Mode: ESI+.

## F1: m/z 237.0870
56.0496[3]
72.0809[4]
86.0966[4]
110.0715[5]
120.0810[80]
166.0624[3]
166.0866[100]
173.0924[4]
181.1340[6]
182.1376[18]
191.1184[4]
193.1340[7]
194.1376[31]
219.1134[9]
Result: Likely formula C11H12N2O4 ([M+H]+, ion C11H13N2O4+). Class: Carboxylic acids and derivatives. Collision energy 30.
Candidates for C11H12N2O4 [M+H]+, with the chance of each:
- NC(=O)C(=O)NC(Cc1ccccc1)C(=O)O (in silico), p=0.18
- other, p=0.82
Fragment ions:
- 166.0866 C9H12NO2+ (loss of C2HNO2)
- 120.0810 C8H10N+ (loss of C3H3NO4)

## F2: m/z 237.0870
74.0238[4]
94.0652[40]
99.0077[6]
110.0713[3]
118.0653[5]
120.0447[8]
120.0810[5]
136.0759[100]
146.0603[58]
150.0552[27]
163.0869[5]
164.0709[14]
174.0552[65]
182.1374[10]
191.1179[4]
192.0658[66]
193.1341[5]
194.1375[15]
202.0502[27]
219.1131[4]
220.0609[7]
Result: [M+H]+, C11H12N2O4, NC(CC(=O)c1ccccc1NC=O)C(=O)O, Formylkynurenine [level 2]. (Organooxygen compounds). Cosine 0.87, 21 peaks. Collision energy 30.
Fragment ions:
- 220.0609 C11H10NO4+ (loss of NH3)
- 202.0502 C11H8NO3+ (loss of H2O + NH3)
- 192.0658 C10H10NO3+ (loss of CH3NO)
- 174.0552 C10H8NO2+ (loss of CH5NO2)
- 164.0709 C9H10NO2+ (piece *CC(=O)c1ccccc1NC=O)
- 163.0869 C9H11N2O+ (loss of C2H2O3)
- 150.0552 C8H8NO2+ (piece *C(=O)c1ccccc1NC=O)
- 146.0603 C9H8NO+ (loss of C2H5NO3)
- 136.0759 C8H10NO+ (loss of C3H3NO3)
- 120.0447 C7H6NO+ (piece *c1ccccc1NC=O)
- 118.0653 C8H8N+ (loss of C3H5NO4)
- 99.0077 C4H3O3+ (loss of C7H10N2O)
- 94.0652 C6H8N+ (loss of C5H5NO4)
- 74.0238 C2H4NO2+ (loss of C9H9NO2)

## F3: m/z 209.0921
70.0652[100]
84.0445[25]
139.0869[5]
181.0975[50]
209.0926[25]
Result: Ion formula C10H13N2O3+; adduct and structure open. Class: Carboxylic acids and derivatives. Collision energy 30.
Candidates, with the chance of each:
- 1,7-diazatricyclo[7.3.0.03,7]dodecane-2,6,8-trione, O=C1C2CCC(=O)N2C(=O)C2CCCN12 as [M+H]+, p=0.21
- Cyclo(Pro-Glu), O=C(O)CCC1NC(=O)C2CCCN2C1=O as [M+H-H2O]+, p=0.10
- PyroGlu-Pro, O=C1CCC(C(=O)N2CCCC2C(=O)O)N1 as [M+H-H2O]+, p=0.06
- other, p=0.63
Fragment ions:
- 209.0926 C10H13N2O3+ (precursor)
- 181.0975 C9H13N2O2+ (loss of CO)
- 139.0869 C7H11N2O+ (loss of C3H2O2)
- 84.0445 C4H6NO+ (loss of C6H7NO2)
- 70.0652 C4H8N+ (loss of C6H5NO3)

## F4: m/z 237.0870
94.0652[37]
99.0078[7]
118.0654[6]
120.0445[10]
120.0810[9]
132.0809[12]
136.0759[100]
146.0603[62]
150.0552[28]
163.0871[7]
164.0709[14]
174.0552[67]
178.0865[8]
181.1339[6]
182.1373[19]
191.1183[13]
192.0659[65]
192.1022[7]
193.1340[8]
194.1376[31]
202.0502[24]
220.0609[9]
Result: C11H12N2O4, [M+H]+: Formylkynurenine or an isomer (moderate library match). NC(CC(=O)c1ccccc1NC=O)C(=O)O. Compound class: Organic oxygen compounds / Organooxygen compounds. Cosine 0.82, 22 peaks. Collision energy 30.
Fragment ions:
- 220.0609 C11H10NO4+ (loss of NH3)
- 202.0502 C11H8NO3+ (loss of H2O + NH3)
- 192.0659 C10H10NO3+ (loss of CH3NO)
- 174.0552 C10H8NO2+ (loss of CH5NO2)
- 164.0709 C9H10NO2+ (loss of C2H3NO2)
- 163.0871 C9H11N2O+ (loss of C2H2O3)
- 150.0552 C8H8NO2+ (loss of C3H5NO2)
- 146.0603 C9H8NO+ (loss of C2H5NO3)
- 136.0759 C8H10NO+ (loss of C3H3NO3)
- 120.0445 C7H6NO+ (loss of C4H7NO3)
- 118.0654 C8H8N+ (loss of C3H5NO4)
- 99.0078 C4H3O3+ (loss of C7H10N2O)
- 94.0652 C6H8N+ (loss of C5H5NO4)

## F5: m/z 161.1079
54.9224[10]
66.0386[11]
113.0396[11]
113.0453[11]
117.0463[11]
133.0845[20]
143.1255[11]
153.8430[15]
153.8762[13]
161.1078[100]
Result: Not annotated. Collision energy 20.

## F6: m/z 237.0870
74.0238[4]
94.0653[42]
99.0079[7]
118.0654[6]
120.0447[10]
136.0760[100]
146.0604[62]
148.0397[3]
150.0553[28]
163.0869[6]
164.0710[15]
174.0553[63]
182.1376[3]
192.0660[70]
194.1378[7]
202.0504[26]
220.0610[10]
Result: Putatively Formylkynurenine (C11H12N2O4, [M+H]+): NC(CC(=O)c1ccccc1NC=O)C(=O)O. (Organic oxygen compounds / Organooxygen compounds). Collision energy 30.
Fragment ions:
- 220.0610 C11H10NO4+ (loss of NH3)
- 202.0504 C11H8NO3+ (loss of H2O + NH3)
- 192.0660 C10H10NO3+ (loss of CH3NO)
- 174.0553 C10H8NO2+ (loss of CH5NO2)
- 164.0710 C9H10NO2+ (piece *CC(=O)c1ccccc1NC=O)
- 163.0869 C9H11N2O+ (loss of C2H2O3)
- 150.0553 C8H8NO2+ (piece *C(=O)c1ccccc1NC=O)
- 148.0397 C8H6NO2+ (piece *C(=O)c1ccccc1NC=O)
- 146.0604 C9H8NO+ (loss of C2H5NO3)
- 136.0760 C8H10NO+ (loss of C3H3NO3)
- 120.0447 C7H6NO+ (piece *c1ccccc1NC=O)
- 118.0654 C8H8N+ (loss of C3H5NO4)
- 99.0079 C4H3O3+ (loss of C7H10N2O)
- 94.0653 C6H8N+ (loss of C5H5NO4)
- 74.0238 C2H4NO2+ (loss of C9H9NO2)

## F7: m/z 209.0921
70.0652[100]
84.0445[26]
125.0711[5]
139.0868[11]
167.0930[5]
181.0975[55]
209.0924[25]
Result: Ion formula C10H13N2O3+; adduct and structure open. Class: Carboxylic acids and derivatives. Collision energy 30.
Candidates, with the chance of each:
- 1,7-diazatricyclo[7.3.0.03,7]dodecane-2,6,8-trione, O=C1C2CCC(=O)N2C(=O)C2CCCN12 as [M+H]+, p=0.21
- Cyclo(Pro-Glu), O=C(O)CCC1NC(=O)C2CCCN2C1=O as [M+H-H2O]+, p=0.10
- PyroGlu-Pro, O=C1CCC(C(=O)N2CCCC2C(=O)O)N1 as [M+H-H2O]+, p=0.06
- other, p=0.63
Fragment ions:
- 209.0924 C10H13N2O3+ (precursor)
- 181.0975 C9H13N2O2+ (loss of CO)
- 139.0868 C7H11N2O+ (loss of C3H2O2)
- 125.0711 C6H9N2O+ (loss of C4H4O2)
- 84.0445 C4H6NO+ (loss of C6H7NO2)
- 70.0652 C4H8N+ (loss of C6H5NO3)

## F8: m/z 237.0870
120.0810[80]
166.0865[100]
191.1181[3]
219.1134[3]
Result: Likely formula C11H12N2O4 ([M+H]+, ion C11H13N2O4+). Class: Carboxylic acids and derivatives. Collision energy 30.
Candidates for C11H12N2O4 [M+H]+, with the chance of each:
- O=CNC(=O)NC(Cc1ccccc1)C(=O)O (in silico), p=0.08
- NC(=O)C(=O)NC(Cc1ccccc1)C(=O)O (in silico), p=0.06
- other, p=0.86
Fragment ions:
- 166.0865 C9H12NO2+ (loss of C2HNO2)
- 120.0810 C8H10N+ (loss of C3H3NO4)

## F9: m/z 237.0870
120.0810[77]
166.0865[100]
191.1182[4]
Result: Likely formula C11H12N2O4 ([M+H]+, ion C11H13N2O4+). Class: Carboxylic acids and derivatives. Collision energy 30.
Candidates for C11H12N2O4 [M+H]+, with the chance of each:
- O=CNC(=O)NC(Cc1ccccc1)C(=O)O (in silico), p=0.08
- NC(=O)C(=O)NC(Cc1ccccc1)C(=O)O (in silico), p=0.06
- other, p=0.86
Fragment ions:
- 166.0865 C9H12NO2+ (loss of C2HNO2)
- 120.0810 C8H10N+ (loss of C3H3NO4)

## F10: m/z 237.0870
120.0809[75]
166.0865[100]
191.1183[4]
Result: Likely formula C11H12N2O4 ([M+H]+, ion C11H13N2O4+). Class: Carboxylic acids and derivatives. Collision energy 30.
Candidates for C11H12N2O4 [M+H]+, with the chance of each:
- O=CNC(=O)NC(Cc1ccccc1)C(=O)O (in silico), p=0.08
- NC(=O)C(=O)NC(Cc1ccccc1)C(=O)O (in silico), p=0.06
- other, p=0.86
Fragment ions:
- 166.0865 C9H12NO2+ (loss of C2HNO2)
- 120.0809 C8H10N+ (loss of C3H3NO4)

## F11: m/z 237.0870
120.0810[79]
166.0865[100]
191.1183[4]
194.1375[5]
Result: Likely formula C11H12N2O4 ([M+H]+, ion C11H13N2O4+). Class: Carboxylic acids and derivatives. Collision energy 30.
Candidates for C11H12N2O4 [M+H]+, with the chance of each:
- NC(=O)C(=O)NC(Cc1ccccc1)C(=O)O (in silico), p=0.18
- other, p=0.82
Fragment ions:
- 166.0865 C9H12NO2+ (loss of C2HNO2)
- 120.0810 C8H10N+ (loss of C3H3NO4)

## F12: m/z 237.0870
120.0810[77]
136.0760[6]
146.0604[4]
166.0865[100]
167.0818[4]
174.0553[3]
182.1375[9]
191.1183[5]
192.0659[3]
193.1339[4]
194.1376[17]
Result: Likely formula C11H12N2O4 ([M+H]+, ion C11H13N2O4+). Class: Carboxylic acids and derivatives. Collision energy 30.
Candidates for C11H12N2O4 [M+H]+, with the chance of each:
- NC(=O)C(=O)NC(Cc1ccccc1)C(=O)O (in silico), p=0.18
- other, p=0.82
Fragment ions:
- 166.0865 C9H12NO2+ (loss of C2HNO2)
- 146.0604 C9H8NO+ (loss of C2H5NO3)
- 136.0760 C8H10NO+ (loss of C3H3NO3)
- 120.0810 C8H10N+ (loss of C3H3NO4)

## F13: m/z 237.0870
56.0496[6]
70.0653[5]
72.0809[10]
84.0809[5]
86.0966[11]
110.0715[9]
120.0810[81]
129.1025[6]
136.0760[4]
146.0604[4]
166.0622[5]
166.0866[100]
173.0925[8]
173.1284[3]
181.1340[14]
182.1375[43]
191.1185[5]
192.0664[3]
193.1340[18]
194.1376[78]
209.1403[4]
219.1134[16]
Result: Likely formula C11H12N2O4 ([M+H]+, ion C11H13N2O4+). Class: Carboxylic acids and derivatives. Collision energy 30.
Candidates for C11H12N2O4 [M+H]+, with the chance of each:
- NC(=O)C(=O)NC(Cc1ccccc1)C(=O)O (in silico), p=0.18
- other, p=0.82
Fragment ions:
- 166.0866 C9H12NO2+ (loss of C2HNO2)
- 136.0760 C8H10NO+ (loss of C3H3NO3)
- 120.0810 C8H10N+ (loss of C3H3NO4)
- 84.0809 C5H10N+ (loss of C6H3NO4)
- 70.0653 C4H8N+ (loss of C7H5NO4)
- 56.0496 C3H6N+ (loss of C8H7NO4)

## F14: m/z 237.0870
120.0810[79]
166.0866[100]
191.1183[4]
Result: Likely formula C11H12N2O4 ([M+H]+, ion C11H13N2O4+). Class: Carboxylic acids and derivatives. Collision energy 30.
Candidates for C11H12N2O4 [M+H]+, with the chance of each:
- O=CNC(=O)NC(Cc1ccccc1)C(=O)O (in silico), p=0.08
- NC(=O)C(=O)NC(Cc1ccccc1)C(=O)O (in silico), p=0.06
- other, p=0.86
Fragment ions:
- 166.0866 C9H12NO2+ (loss of C2HNO2)
- 120.0810 C8H10N+ (loss of C3H3NO4)

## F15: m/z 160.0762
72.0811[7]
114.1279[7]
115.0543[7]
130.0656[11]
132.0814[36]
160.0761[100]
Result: Likely formula C10H9NO ([M+H]+, ion C10H10NO+). Collision energy 50.
Fragment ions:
- 160.0761 C10H10NO+ (precursor)
- 132.0814 C9H10N+ (loss of CO)
- 130.0656 C9H8N+ (loss of CH2O)
- 115.0543 C9H7+ (loss of CH3NO)

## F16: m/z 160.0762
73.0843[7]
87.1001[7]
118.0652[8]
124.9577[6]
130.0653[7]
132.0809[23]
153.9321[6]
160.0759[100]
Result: Likely formula C10H9NO ([M+H]+, ion C10H10NO+). Collision energy 50.
Candidates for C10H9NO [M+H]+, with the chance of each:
- Indole-3-acetaldehyde, O=CCc1c[nH]c2ccccc12, p=0.38
- other, p=0.62
Fragment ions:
- 160.0759 C10H10NO+ (precursor)
- 132.0809 C9H10N+ (loss of CO)
- 130.0653 C9H8N+ (loss of CH2O)
- 118.0652 C8H8N+ (loss of C2H2O)

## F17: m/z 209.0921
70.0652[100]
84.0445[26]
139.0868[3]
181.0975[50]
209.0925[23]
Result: Ion formula C10H13N2O3+; adduct and structure open. Class: Carboxylic acids and derivatives. Collision energy 30.
Candidates, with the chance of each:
- 1,7-diazatricyclo[7.3.0.03,7]dodecane-2,6,8-trione, O=C1C2CCC(=O)N2C(=O)C2CCCN12 as [M+H]+, p=0.21
- Cyclo(Pro-Glu), O=C(O)CCC1NC(=O)C2CCCN2C1=O as [M+H-H2O]+, p=0.10
- PyroGlu-Pro, O=C1CCC(C(=O)N2CCCC2C(=O)O)N1 as [M+H-H2O]+, p=0.06
- other, p=0.63
Fragment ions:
- 209.0925 C10H13N2O3+ (precursor)
- 181.0975 C9H13N2O2+ (loss of CO)
- 84.0445 C4H6NO+ (loss of C6H7NO2)
- 70.0652 C4H8N+ (loss of C6H5NO3)

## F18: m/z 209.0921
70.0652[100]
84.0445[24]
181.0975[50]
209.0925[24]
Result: Ion formula C10H13N2O3+; adduct and structure open. Class: Carboxylic acids and derivatives. Collision energy 30.
Candidates, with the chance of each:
- 1,7-diazatricyclo[7.3.0.03,7]dodecane-2,6,8-trione, O=C1C2CCC(=O)N2C(=O)C2CCCN12 as [M+H]+, p=0.21
- Cyclo(Pro-Glu), O=C(O)CCC1NC(=O)C2CCCN2C1=O as [M+H-H2O]+, p=0.10
- PyroGlu-Pro, O=C1CCC(C(=O)N2CCCC2C(=O)O)N1 as [M+H-H2O]+, p=0.06
- other, p=0.63
Fragment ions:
- 209.0925 C10H13N2O3+ (precursor)
- 181.0975 C9H13N2O2+ (loss of CO)
- 84.0445 C4H6NO+ (loss of C6H7NO2)
- 70.0652 C4H8N+ (loss of C6H5NO3)

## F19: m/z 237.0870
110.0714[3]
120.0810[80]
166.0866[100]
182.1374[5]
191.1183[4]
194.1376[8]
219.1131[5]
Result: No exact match. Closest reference: Glycyl-L-phenylalanine, NCC(=O)NC(Cc1ccccc1)C(=O)O ([M+H]+ 223.1077), shifted by +13.9793 (+O -H2). (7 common, 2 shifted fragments) That gives C11H12N2O4 ([M+H]+). Treat the relationship as a lead only. Collision energy 30.
Fragment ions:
- 166.0866 C9H12NO2+ (loss of C2HNO2)
- 120.0810 C8H10N+ (loss of C3H3NO4)

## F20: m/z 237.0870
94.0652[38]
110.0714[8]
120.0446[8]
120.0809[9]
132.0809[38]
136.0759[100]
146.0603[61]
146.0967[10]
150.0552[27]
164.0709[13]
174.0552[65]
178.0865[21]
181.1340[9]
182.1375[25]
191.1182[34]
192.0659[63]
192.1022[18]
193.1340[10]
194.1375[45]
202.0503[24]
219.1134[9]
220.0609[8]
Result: [M+H]+ of C11H12N2O4. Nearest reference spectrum Formylkynurenine, NC(CC(=O)c1ccccc1NC=O)C(=O)O; the fit is partial, so an isomer is as likely. Class: Organic oxygen compounds / Organooxygen compounds. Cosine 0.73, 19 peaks. Collision energy 30.
Fragment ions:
- 220.0609 C11H10NO4+ (loss of NH3)
- 202.0503 C11H8NO3+ (loss of H2O + NH3)
- 192.0659 C10H10NO3+ (loss of CH3NO)
- 174.0552 C10H8NO2+ (loss of CH5NO2)
- 164.0709 C9H10NO2+ (loss of C2H3NO2)
- 150.0552 C8H8NO2+ (loss of C3H5NO2)
- 146.0603 C9H8NO+ (loss of C2H5NO3)
- 136.0759 C8H10NO+ (loss of C3H3NO3)
- 120.0446 C7H6NO+ (loss of C4H7NO3)
- 94.0652 C6H8N+ (loss of C5H5NO4)

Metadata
Organism: Bacteroides uniformis
Acquired on: Thermo Orbitrap Exploris 480
Run details: strain: strain F8; medium: tryptic soy broth; material: culture supernatant; condition: MECFS; sample source: Human gut bacteria
Study: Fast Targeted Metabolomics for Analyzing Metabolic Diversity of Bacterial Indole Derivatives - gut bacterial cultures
